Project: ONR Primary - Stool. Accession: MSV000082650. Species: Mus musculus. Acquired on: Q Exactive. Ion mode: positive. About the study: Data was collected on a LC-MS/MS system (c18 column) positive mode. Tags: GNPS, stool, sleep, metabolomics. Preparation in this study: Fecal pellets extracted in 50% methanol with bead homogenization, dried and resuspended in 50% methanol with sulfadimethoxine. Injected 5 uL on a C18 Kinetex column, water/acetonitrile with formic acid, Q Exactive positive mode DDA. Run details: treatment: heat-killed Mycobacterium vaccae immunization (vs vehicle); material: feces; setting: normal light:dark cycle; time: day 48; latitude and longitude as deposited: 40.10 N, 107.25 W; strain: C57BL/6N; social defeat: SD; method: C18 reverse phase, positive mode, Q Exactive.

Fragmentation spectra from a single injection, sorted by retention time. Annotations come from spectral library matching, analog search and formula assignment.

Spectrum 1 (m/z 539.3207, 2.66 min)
strong (>30%): 112.1121 [C7H14N+] 129.1384 [C7H17N2+] 147.0441 [C9H7O2+] 191.0702 [C11H11O3+] 248.1276 [C14H18NO3+] 539.3235 [precursor]
medium (5-30%): 155.1177 [C8H15N2O+] 204.1020 [C12H14NO2+] 319.2010 [C18H27N2O3+] 375.2395 [C20H31N4O3+]
Assignment: C30H43N4O5+; most likely C30H42N4O5 as [M+H]+. No structure assigned.
Ranked candidates for C30H42N4O5 [M+H]+: COc1ccc(C=CC(=O)N2CCCCNCCCNC(c3ccc(O)cc3)CC(=O)NCCC2)cc1OC (in silico) 0.13; something else 0.87

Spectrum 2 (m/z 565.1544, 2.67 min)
strong (>30%): 295.0602 [C17H11O5+] 307.0595 [C18H11O5+] 325.0693 [C18H13O6+] 337.0695 [C19H13O6+] 349.0705 379.0813 391.0826 397.0917 [C21H17O8+] 409.0907 427.0999
Assignment: Formula C26H28O14, ion [M+H]+. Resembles Isoschaftoside (O=c1cc(-c2ccc(O)cc2)oc2c(C3OC(CO)C(O)C(O)C3O)c(O)c(C3OCC(O)C(O)C3O)c(O)c12) but not peak for peak; possibly an isomer. Alternative with the same formula: Schaftoside (O=c1cc(-c2ccc(O)cc2)oc2c(C3OCC(O)C(O)C3O)c(O)c(C3OC(CO)C(O)C(O)C3O)c(O)c12).

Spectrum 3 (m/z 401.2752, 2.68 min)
strong (>30%): 72.0809 [C4H10N+] 86.0964 [C5H12N+] 185.1648 [C10H21N2O+] 189.1238 [C8H17N2O3+] 213.1594 [C11H21N2O2+]
medium (5-30%): 157.1336 [C8H17N2O+] 159.0916 [C10H11N2+] 171.1134 [C8H15N2O2+] 183.1944 217.1544 [C10H21N2O3+]
Assignment: C19H37N4O5+; most likely C19H36N4O5 as [M+H]+. No structure assigned.

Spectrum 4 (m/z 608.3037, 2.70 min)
strong (>30%): 86.0965 [C5H12N+] 120.0807 [C8H10N+] 234.1237 [C12H16N3O2+] 262.1182 [C13H16N3O3+] 375.2031 [C19H27N4O4+]
medium (5-30%): 130.0651 [C9H8N+] 175.0867 [C10H11N2O+] 185.1287 [C9H17N2O2+] 217.0968 [C12H13N2O2+] 316.1660 [C17H22N3O3+]
Assignment: C27H42N7O9+; most likely C27H41N7O9 as [M+H]+. No structure assigned. Likely class: Polypeptides.

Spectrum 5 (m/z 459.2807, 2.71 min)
strong (>30%): 86.0965 [C5H12N+] 201.1235 [C9H17N2O3+]
medium (5-30%): 72.0810 [C4H10N+] 183.1124 [C9H15N2O2+] 229.1186 [C10H17N2O4+] 231.1703 [C11H23N2O3+]
weak (<5%): 304.7225 311.8428 324.1916 [C16H26N3O4+] 452.4219
Assignment: C21H39N4O7+; most likely C21H38N4O7 as [M+H]+. No structure assigned.
Ranked candidates for C21H38N4O7 [M+H]+: CC(C)CC(NC(=O)C(NC(=O)C(N)CCC(=O)O)C(C)C)C(=O)NC(C(=O)O)C(C)C (in silico) 0.16; something else 0.84

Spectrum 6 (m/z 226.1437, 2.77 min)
strong (>30%): 76.0396 [C2H6NO2+] 109.1012 [C8H13+] 123.1168 [C9H15+]
medium (5-30%): 67.0545 [C5H7+] 81.0701 [C6H9+] 86.0963 [C5H12N+] 167.0701 [C9H11O3+ loss of C3H9N] 170.0809 [C8H12NO3+ loss of C4H8] 180.1383 [C11H18NO+ loss of CH2O2] 226.1424 [precursor]
Assignment: Ion formula C12H20NO3+; adduct and structure open.

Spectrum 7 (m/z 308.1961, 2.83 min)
strong (>30%): 72.0810 [C4H10N+] 163.0390 [C9H7O3+] 220.0969 [C12H14NO3+ loss of C4H12N2] 308.1958 [precursor]
medium (5-30%): 237.1227 [C12H17N2O3+ loss of C4H9N] 291.1695 [C16H23N2O3+ loss of NH3]
weak (<5%): 177.0545
Assignment: Ion formula C16H26N3O3+; adduct and structure open.

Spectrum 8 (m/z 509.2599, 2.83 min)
strong (>30%): 74.0602 [C3H8NO+] 120.0807 [C8H10N+] 233.1496 [C10H21N2O4+] 249.1231 [C13H17N2O3+]
medium (5-30%): 86.0963 [C5H12N+] 102.0549 [C4H8NO2+] 132.1017 [C6H14NO2+] 186.0912 [C12H12NO+] 215.1392 [C10H19N2O3+] 277.1176 [C14H17N2O4+]
Assignment: C24H37N4O8+; most likely C24H36N4O8 as [M+H]+. No structure assigned.

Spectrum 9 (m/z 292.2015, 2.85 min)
strong (>30%): 72.0810 [C4H10N+] 147.0439 [C9H7O2+] 204.1018 [C12H14NO2+ loss of C4H12N2] 292.2013 [precursor]
medium (5-30%): 221.1274 275.1747 [C16H23N2O2+ loss of NH3]
weak (<5%): 220.2082
Assignment: Ion formula C16H26N3O2+; adduct and structure open.

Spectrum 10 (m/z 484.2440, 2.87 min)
strong (>30%): 163.0389 [C9H7O3+] 177.0546 [C10H9O3+] 220.0970 [C12H14NO3+] 308.1960 [C16H26N3O3+]
medium (5-30%): 72.0811 145.0284 234.1124 291.1700 [C16H23N2O3+] 322.2119 [C17H28N3O3+] 484.2437 [precursor]
Assignment: Formula C26H33N3O6, ion [M+H]+. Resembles Caffeoyl,feruloyl-spermidine (COc1cc(C=CC(=O)NCCCCNCCCNC(=O)C=Cc2ccc(O)c(O)c2)ccc1O) but not peak for peak; possibly an isomer.

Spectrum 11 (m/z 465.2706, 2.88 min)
strong (>30%): 72.0810 [C4H10N+] 86.0965 [C5H12N+] 120.0807 [C8H10N+] 185.1647 [C10H21N2O+] 253.1180 [C12H17N2O4+]
medium (5-30%): 213.1597 [C11H21N2O2+] 235.1079 [C12H15N2O3+]
weak (<5%): 136.0756 233.1648
Assignment: Ion formula C23H37N4O6+; adduct and structure open.

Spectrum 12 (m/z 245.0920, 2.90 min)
strong (>30%): 159.0916 [C10H11N2+ loss of C3H2O3] 185.0709 [C11H9N2O+ loss of C2H4O2] 227.0815 [C13H11N2O2+ loss of H2O]
medium (5-30%): 70.0654 [C4H8N+] 86.0965 132.0808 [C9H10N+] 160.0751 [C10H10NO+ loss of C3H3NO2] 184.0763 [C12H10NO+ loss of CH3NO2] 201.1024 [C12H13N2O+ loss of CO2] 245.0918 [precursor]
Assignment: Ion formula C13H13N2O3+; adduct and structure open.
Ranked candidates for C13H12N2O3 [M+H]+: O=C(O)CC(=O)NC=Cc1c[nH]c2ccccc12 (in silico) 0.10; 4-(1H-indol-3-yl)-2-oxopyrrolidine-3-carboxylic acid, O=C(O)C1C(=O)NCC1c1c[nH]c2ccccc12 0.08; something else 0.82

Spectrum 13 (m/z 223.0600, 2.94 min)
strong (>30%): 223.0600 [precursor]
medium (5-30%): 163.0387 [C9H7O3+ loss of C2H4O2] 181.0856 190.0261 [C10H6O4+•] 208.0369 [C10H8O5+•]
weak (<5%): 80.1070 91.0541 [C7H7+] 107.0487 [C7H7O+] 120.0804 140.9833
Assignment: Formula only (level 4): C11H10O5, [M+H]+.

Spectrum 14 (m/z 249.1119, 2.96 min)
strong (>30%): 159.0805 [C11H11O+ loss of C3H6O3] 249.1119 [precursor]
medium (5-30%): 129.0695 [C10H9+] 131.0852 [C10H11+] 157.0651 [C11H9O+ loss of C3H8O3] 161.0959 [C11H13O+ loss of C3H4O3] 187.0752 [C12H11O2+ loss of C2H6O2] 189.0909 [C12H13O2+ loss of C2H4O2] 204.0780 [C12H12O3+•] 231.1012 [C14H15O3+ loss of H2O]
Assignment: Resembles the [M+H-H2O]+ spectrum of 1-[3-hydroxy-2-(2-hydroxypropan-2-yl)-2,3-dihydro-1-benzofuran-5-yl]ethanone (CC(=O)c1ccc2c(c1)C(O)C(C(C)(C)O)O2, m/z 219.1016); the precursor differs by +CH2O. That gives C14H17O4+. The link is tentative.

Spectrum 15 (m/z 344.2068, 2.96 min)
strong (>30%): 60.0812 [C3H10N+] 85.0285 [C4H5O2+] 95.0855 [C7H11+] 239.1281 [C13H19O4+] 344.2071 [precursor]
medium (5-30%): 86.0965 [C5H12N+] 119.0855 [C9H11+] 137.0960 [C9H13O+] 147.0804 [C10H11O+] 165.0910 [C10H13O2+]
Assignment: CAR 10:2;O2, C17H29NO6, [M+H]+; acylcarnitine by its class-specific fragments.

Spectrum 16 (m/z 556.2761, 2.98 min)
strong (>30%): 86.0964 [C5H12N+] 136.0755 [C8H10NO+] 249.1598 [C14H21N2O2+] 263.1021 [C13H15N2O4+] 280.1281 [C13H18N3O4+]
medium (5-30%): 87.0555 [C3H7N2O+] 175.0861 [C10H11N2O+] 200.0715 [C12H10NO2+] 221.0922 [C11H13N2O3+] 246.0756 [C13H12NO4+]
Assignment: C28H38N5O7+; most likely C28H37N5O7 as [M+H]+. No structure assigned. Likely class: Polypeptides.
Ranked candidates for C28H37N5O7 [M+H]+: CCC(C)C(N)C(=O)NC(Cc1ccc(O)cc1)C(=O)NC(CC(N)=O)C(=O)NC(Cc1ccccc1)C(=O)O (in silico) 0.12; something else 0.88

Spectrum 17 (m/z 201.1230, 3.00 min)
strong (>30%): 86.0965 [C5H12N+] 156.1017 [C8H14NO2+ loss of CH3NO]
medium (5-30%): 69.0703 [C5H9+] 87.0553 [C3H7N2O+] 88.0394 [C3H6NO2+] 96.0808 [C6H10N+] 141.1016 [C7H13N2O+ loss of C2H4O2] 173.0599 173.1284 [C8H17N2O2+ loss of CO] 201.1237 [precursor]
Assignment: Ion formula C9H17N2O3+; adduct and structure open.
Ranked candidates for C9H16N2O3 [M+H]+: CC(C)CC1N=C(O)C(CO)N=C1O 0.11; Cyclo-(Ile-Ser), CCC(C)C1NC(=O)C(CO)NC1=O 0.04; something else 0.85

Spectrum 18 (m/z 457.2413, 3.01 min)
strong (>30%): 457.2415 [precursor]
medium (5-30%): 70.0654 [C4H8N+] 253.1522 [C11H22N2NaO3+] 354.2157 [C19H29N3NaO2+] 400.2205 [C20H31N3NaO4+ loss of C2H3NO]
weak (<5%): 86.0963 [C5H12N+] 91.9136 188.0675 [C9H11NNaO2+] 229.1535 278.9499
Assignment: C22H34N4NaO5+; most likely C22H34N4O5 as [M+Na]+. No structure assigned. Likely class: Polypeptides.
Ranked candidates for C22H34N4O5 [M+Na]+: CCC(C)C(N)C(=O)NC(C(=O)NC(Cc1ccccc1)C(=O)NCC(=O)O)C(C)C (in silico) 0.05; CC(C)CC(N)C(=O)NC(C(=O)NC(Cc1ccccc1)C(=O)NCC(=O)O)C(C)C (in silico) 0.04; CCC(C)C(NC(=O)C(N)C(C)C)C(=O)NC(Cc1ccccc1)C(=O)NCC(=O)O (in silico) 0.03; something else 0.88

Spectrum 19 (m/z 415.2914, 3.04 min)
strong (>30%): 72.0810 [C4H10N+] 86.0965 [C5H12N+] 157.1335 [C8H17N2O+] 185.1284 [C9H17N2O2+] 231.1697 [C11H23N2O3+]
medium (5-30%): 70.0652 [C4H8N+] 242.7706 284.1986 370.8105
Assignment: C20H39N4O5+; most likely C20H38N4O5 as [M+H]+. No structure assigned. Likely class: Polypeptides.
Ranked candidates for C20H38N4O5 [M+H]+: CCC(C)C(NC(=O)C(NC(=O)C(NC(=O)C(C)N)C(C)CC)C(C)C)C(=O)O (in silico) 0.07; CCC(C)C(NC(=O)C(C)N)C(=O)NC(C(=O)NC(CC(C)C)C(=O)O)C(C)C (in silico) 0.03; something else 0.90

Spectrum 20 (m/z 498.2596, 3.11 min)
strong (>30%): 177.0545 [C10H9O3+ feruloyl acylium] 234.1126 [C13H16NO3+ from *CCCNC(=O)C=Cc1ccc(O)c(OC)c1] 322.2119 [C17H28N3O3+]
medium (5-30%): 72.0810 145.0282 [C9H5O2+] 251.1388 305.1851 [C17H25N2O3+] 498.2583 [precursor]
weak (<5%): 178.0582 233.1282
Assignment: Level 2: Di-feruloyl-spermidine | C27H35N3O6 | [M+H]+ | COc1cc(C=CC(=O)NCCCCNCCCNC(=O)C=Cc2ccc(O)c(OC)c2)ccc1O

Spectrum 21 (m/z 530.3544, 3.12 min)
strong (>30%): 86.0964 [C5H12N+] 187.1440 [C9H19N2O2+] 199.1808 [C11H23N2O+] 215.1389 [C10H19N2O3+] 227.1749 [C12H23N2O2+]
medium (5-30%): 304.1865 [C13H26N3O5+] 310.2119 [C16H28N3O3+] 328.2241
weak (<5%): 203.1398 [C9H19N2O3+] 423.2945
Assignment: C25H48N5O7+; most likely C25H47N5O7 as [M+H]+. No structure assigned. Likely class: Carboxylic acids and derivatives.

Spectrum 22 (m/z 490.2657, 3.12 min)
strong (>30%): 70.0654 [C4H8N+] 120.0807 [C8H10N+]
medium (5-30%): 184.1083 [C8H14N3O2+] 212.1030 [C9H14N3O3+] 217.1339 [C13H17N2O+] 227.1176 [C14H15N2O+] 255.1133 [C15H15N2O2+] 279.1694 [C15H23N2O3+] 342.1444 [C18H20N3O4+] 359.1713 [C18H23N4O4+]
Assignment: C24H36N5O6+; most likely C24H35N5O6 as [M+H]+. No structure assigned.
Ranked candidates for C24H35N5O6 [M+H]+: CC(C)CC(NC(=O)C(Cc1ccccc1)NC(=O)C1CCCN1C(=O)C(N)CC(N)=O)C(=O)O (in silico) 0.08; CCC(C)C(NC(=O)C(Cc1ccccc1)NC(=O)C1CCCN1C(=O)C(N)CC(N)=O)C(=O)O (in silico) 0.06; something else 0.86

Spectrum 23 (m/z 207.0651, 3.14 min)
strong (>30%): 91.0542 [C7H7+] 119.0491 [C8H7O+ loss of C3H4O3] 147.0440 [C9H7O2+ loss of C2H4O2] 175.0389 [C10H7O3+ loss of CH4O] 207.0651 [precursor]
medium (5-30%): 179.0701 [C10H11O3+ loss of CO] 192.0413
weak (<5%): 105.0332 176.0422
Assignment: Ion formula C11H11O4+; adduct and structure open. Likely class: Cinnamic acids and derivatives.

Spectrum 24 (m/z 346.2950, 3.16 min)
strong (>30%): 328.2838 [C19H38NO3+ loss of H2O] 346.2949 [precursor]
medium (5-30%): 85.0285 [C4H5O2+] 139.1114 [C9H15O+] 203.1275 [C10H19O4+]
weak (<5%): 60.0811 [C3H10N+] 96.0808 [C6H10N+] 114.0915 [C6H12NO+] 292.2621 [C19H34NO+ loss of 3 H2O] 328.2475
Assignment: Best ion formula, uncertain: C19H40NO4+.
Ranked candidates for C19H39NO4 [M+H]+: CCCCCCCCCCCCCC(O)C1NC(CO)C(O)C1O 0.22; batzellaside C, CCCCCCCCCCCC(O)CC1CC(O)C(O)C(CO)N1 0.12; something else 0.66

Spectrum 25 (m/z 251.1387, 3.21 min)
strong (>30%): 163.0391 [C9H7O3+ loss of C4H12N2]
medium (5-30%): 72.0809 [C4H10N+] 89.1075 [C4H13N2+] 234.1125 [C13H16NO3+ loss of NH3] 251.1377 [precursor]
weak (<5%): 71.9414 118.8861 209.1328
Assignment: Ion formula C13H19N2O3+; adduct and structure open. Likely class: Cinnamic acids and derivatives.

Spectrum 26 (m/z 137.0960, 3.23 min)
strong (>30%): 67.0545 [C5H7+ loss of C4H6O] 109.1011 [C8H13+ loss of CO] 137.0961 [precursor]
medium (5-30%): 55.0547 [C4H7+ loss of C5H6O] 81.0700 [C6H9+ loss of C3H4O] 91.0543 [C7H7+ loss of C2H6O] 95.0491 [C6H7O+ loss of C3H6] 95.0854 [C7H11+ loss of C2H2O] 96.0441 109.0646 [C7H9O+ loss of C2H4]
Assignment: Level 3: related to the [M+H-H2O]+ ion of Geranic acid, CC(C)=CCCC(C)=CC(=O)O, with -CH2 (-14.0157 Da). Ion formula C9H13O+. The link is tentative.

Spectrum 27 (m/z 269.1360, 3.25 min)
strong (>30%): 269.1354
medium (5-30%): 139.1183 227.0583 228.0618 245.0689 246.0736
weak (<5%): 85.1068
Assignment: Not annotated.

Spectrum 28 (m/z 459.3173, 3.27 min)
strong (>30%): 86.0965 [C5H12N+] 199.1804 [C11H23N2O+] 233.1498 [C10H21N2O4+]
medium (5-30%): 74.0602 [C3H8NO+] 132.1017 [C6H14NO2+] 187.1444 [C9H19N2O2+] 215.1393 [C10H19N2O3+] 227.1751 [C12H23N2O2+] 232.0713 [C11H10N3O3+] 328.2198
Assignment: C22H43N4O6+; most likely C22H42N4O6 as [M+H]+. No structure assigned. Likely class: Polypeptides.

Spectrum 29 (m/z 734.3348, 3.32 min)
strong (>30%): 70.0654 [C4H8N+] 217.1341 [C13H17N2O+]
medium (5-30%): 120.0807 [C8H10N+] 147.9924 245.0770 245.1286 [C14H17N2O2+] 246.1448 [C10H20N3O4+] 359.1692 [C17H27O8+] 360.1541 490.2670 [C24H36N5O6+]
Assignment: C33H48N7O12+; most likely C33H47N7O12 as [M+H]+. No structure assigned. Likely class: Polypeptides.

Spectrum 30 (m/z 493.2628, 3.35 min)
strong (>30%): 493.2633 [precursor]
medium (5-30%): 86.0965 [C5H12N+] 170.0423 [C5H9NNaO4+] 237.1216 [C10H18N2NaO3+] 265.1156 [C11H18N2NaO4+] 283.1261 [C11H20N2NaO5+] 350.2043 [C16H29N3NaO4+] 378.1994 [C17H29N3NaO5+] 396.2102 [C17H31N3NaO6+ loss of C5H7NO] 475.2513 [C22H36N4NaO6+ loss of H2O]
Assignment: C22H38N4NaO7+; most likely C22H38N4O7 as [M+Na]+. No structure assigned.
